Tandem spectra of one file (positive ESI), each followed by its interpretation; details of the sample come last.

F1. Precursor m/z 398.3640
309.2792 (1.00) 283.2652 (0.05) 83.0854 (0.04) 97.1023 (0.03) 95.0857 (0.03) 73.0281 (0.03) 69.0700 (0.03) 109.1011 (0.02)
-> Composition C24H48NO3+; not identified further. Likely class: Fatty Acyls. (p = 1.00).
Structure candidates for C24H48NO3 [M]+, most likely first: CCCCCCCCC=CCCCCCCCC(=O)OCC[N+](C)(C)CCO (0.46) | other (0.54)
Assigned peaks: m/z 309.2792 C20H37O2+ loss of C4H11NO

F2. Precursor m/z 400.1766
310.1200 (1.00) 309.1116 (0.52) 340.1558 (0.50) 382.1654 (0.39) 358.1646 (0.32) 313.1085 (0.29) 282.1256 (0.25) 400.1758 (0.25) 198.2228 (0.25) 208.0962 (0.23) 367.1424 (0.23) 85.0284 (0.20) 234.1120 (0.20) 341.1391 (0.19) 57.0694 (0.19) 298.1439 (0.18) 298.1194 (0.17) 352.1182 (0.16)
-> Composition C22H26NO6+; not identified further. Likely class: Tropones. (p = 1.00).
Assigned peaks: m/z 400.1758 C22H26NO6+ precursor | m/z 382.1654 C22H24NO5+ loss of H2O | m/z 367.1424 C21H21NO5+• | m/z 358.1646 C20H24NO5+ loss of C2H2O | m/z 352.1182 C20H18NO5+ loss of C2H8O | m/z 341.1391 C20H21O5+ loss of C2H5NO | m/z 340.1558 C20H22NO4+ loss of C2H4O2 | m/z 313.1085 C21H15NO2+• | m/z 310.1200 C19H18O4+• | m/z 309.1116 C19H17O4+ loss of C3H9NO2 | m/z 298.1439 C18H20NO3+ | m/z 298.1194 C18H18O4+• | m/z 282.1256 C18H18O3+• | m/z 234.1120 C13H16NO3+ | m/z 208.0962 C11H14NO3+ | m/z 85.0284 C4H5O2+ | m/z 57.0694 C4H9+

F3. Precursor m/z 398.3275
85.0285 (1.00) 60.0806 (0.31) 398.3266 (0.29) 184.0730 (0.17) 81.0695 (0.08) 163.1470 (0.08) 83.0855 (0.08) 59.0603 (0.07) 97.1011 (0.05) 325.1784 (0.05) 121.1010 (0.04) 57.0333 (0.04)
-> Composition C23H44NO4+; not identified further. (p = 1.00).
Assigned peaks: m/z 398.3266 C23H44NO4+ precursor | m/z 184.0730 C9H12O4+• | m/z 121.1010 C9H13+ | m/z 97.1011 C7H13+ | m/z 85.0285 C4H5O2+ | m/z 83.0855 C6H11+ | m/z 81.0695 C6H9+ | m/z 60.0806 C3H10N+ | m/z 57.0333 C3H5O+
